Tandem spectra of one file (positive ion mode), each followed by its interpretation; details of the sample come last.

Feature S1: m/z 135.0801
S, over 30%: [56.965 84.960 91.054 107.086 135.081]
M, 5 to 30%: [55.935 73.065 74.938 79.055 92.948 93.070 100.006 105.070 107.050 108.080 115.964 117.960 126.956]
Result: Composition C9H11O+; not identified further. May be an in-source fragment. (p = 0.99). Eluted at 8.2 min.
Peaks: 79.055 C6H7+ (C3H4O lost); 91.054 C7H7+ (C2H4O lost); 93.070 C7H9+ (C2H2O lost); 105.070 C8H9+ (CH2O lost); 107.050 C7H7O+ (C2H4 lost); 107.086 C8H11+ (CO lost); 135.081 precursor

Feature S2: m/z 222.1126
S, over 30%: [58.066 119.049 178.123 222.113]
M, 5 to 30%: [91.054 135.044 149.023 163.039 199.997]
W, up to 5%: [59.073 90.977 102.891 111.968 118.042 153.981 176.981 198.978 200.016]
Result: Composition C12H16NO3+; not identified further. (p = 1.00). Eluted at 8.4 min.
Candidates for C12H16NO3 [M]+, with the chance of each: C[N+](C)(C)CC(=O)c1ccc(C(=O)O)cc1 (in silico), p=9%; C[N+](C)(C)C(C(=O)O)C(=O)c1ccccc1 (in silico), p=7%; other, p=84%
Peaks: 58.066 C3H8N+; 91.054 C7H7+; 119.049 C8H7O+; 135.044 C8H7O2+ (C4H9NO lost); 149.023 C8H5O3+ (C4H11N lost); 163.039 C9H7O3+ (C3H9N lost); 178.123 C11H16NO+ (CO2 lost); 222.113 precursor

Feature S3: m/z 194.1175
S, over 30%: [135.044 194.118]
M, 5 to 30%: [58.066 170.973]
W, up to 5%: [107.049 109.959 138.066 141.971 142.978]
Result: Composition C11H16NO2+; not identified further. (p = 0.99). Eluted at 8.5 min.
Candidates, with the chance of each: 4-[2-(methylamino)propyl]benzoic acid, CNC(C)Cc1ccc(C(=O)O)cc1 as [M+H]+, p=6%; 3,4-Methylenedioxy-N-methylamphetamine (MDMA), CNC(C)Cc1ccc2c(c1)OCO2 as [M+H]+, p=6%; (4-carboxyphenyl)methyl-trimethylazanium, C[N+](C)(C)Cc1ccc(C(=O)O)cc1 as [M]+, p=5%; other, p=83%
Peaks: 58.066 C3H8N+; 135.044 C8H7O2+ (C3H9N lost); 194.118 precursor

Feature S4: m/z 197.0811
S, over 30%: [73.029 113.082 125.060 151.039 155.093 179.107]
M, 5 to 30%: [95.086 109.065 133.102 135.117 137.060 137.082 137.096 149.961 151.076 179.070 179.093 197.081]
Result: Likely formula C10H12O4 ([M+H]+, ion C10H13O4+). (p = 0.93). Eluted at 8.5 min.
Peaks: 73.029 C3H5O2+; 95.086 C7H11+; 109.065 C7H9O+ (C3H4O3 lost); 125.060 C7H9O2+ (C3H4O2 lost); 137.060 C8H9O2+ (C2H4O2 lost); 151.039 C8H7O3+ (C2H6O lost); 151.076 C9H11O2+ (CH2O2 lost); 179.070 C10H11O3+ (H2O lost); 197.081 precursor

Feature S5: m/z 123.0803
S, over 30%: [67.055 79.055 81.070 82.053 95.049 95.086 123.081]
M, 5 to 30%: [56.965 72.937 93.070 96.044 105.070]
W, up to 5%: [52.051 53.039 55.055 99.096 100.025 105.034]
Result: Composition C8H11O+; not identified further. (p = 0.98). Eluted at 8.8 min.
Peaks: 55.055 C4H7+ (C4H4O lost); 67.055 C5H7+ (C3H4O lost); 79.055 C6H7+ (C2H4O lost); 81.070 C6H9+ (C2H2O lost); 93.070 C7H9+ (CH2O lost); 95.049 C6H7O+ (C2H4 lost); 95.086 C7H11+ (CO lost); 105.070 C8H9+ (H2O lost)

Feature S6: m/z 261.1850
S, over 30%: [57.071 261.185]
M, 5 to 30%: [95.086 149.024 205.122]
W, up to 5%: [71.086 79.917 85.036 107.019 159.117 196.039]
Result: Composition C17H25O2+; not identified further. (p = 0.99). Eluted at 8.9 min.
Candidates for C17H24O2 [M+H]+, with the chance of each: 1-(3,5-ditert-butyl-4-hydroxyphenyl)prop-2-en-1-one, C=CC(=O)c1cc(C(C)(C)C)c(O)c(C(C)(C)C)c1, p=6%; 6,8-ditert-butyl-3,4-dihydrochromen-2-one, CC(C)(C)c1cc2c(c(C(C)(C)C)c1)OC(=O)CC2, p=3%; CC(=O)c1cc(C(C)(C)C)c(C=O)c(C(C)(C)C)c1 (in silico), p=3%; other, p=88%
Peaks: 57.071 C4H9+; 71.086 C5H11+; 95.086 C7H11+; 159.117 C12H15+; 205.122 C13H17O2+ (C4H8 lost); 261.185 precursor

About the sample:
Sample origin: Homo sapiens
MS platform: Q Exactive
Study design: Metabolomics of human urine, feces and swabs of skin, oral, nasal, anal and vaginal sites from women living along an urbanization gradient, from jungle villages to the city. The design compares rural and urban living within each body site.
Material: vagina
Extract: ethanol-water (9:1)
Clinical group: healthy
Method: C18 positive ESI, Q Exactive
Dataset: Amerindians UrbanizationGradient
Tags: feces, urine, skin, urban
Accession: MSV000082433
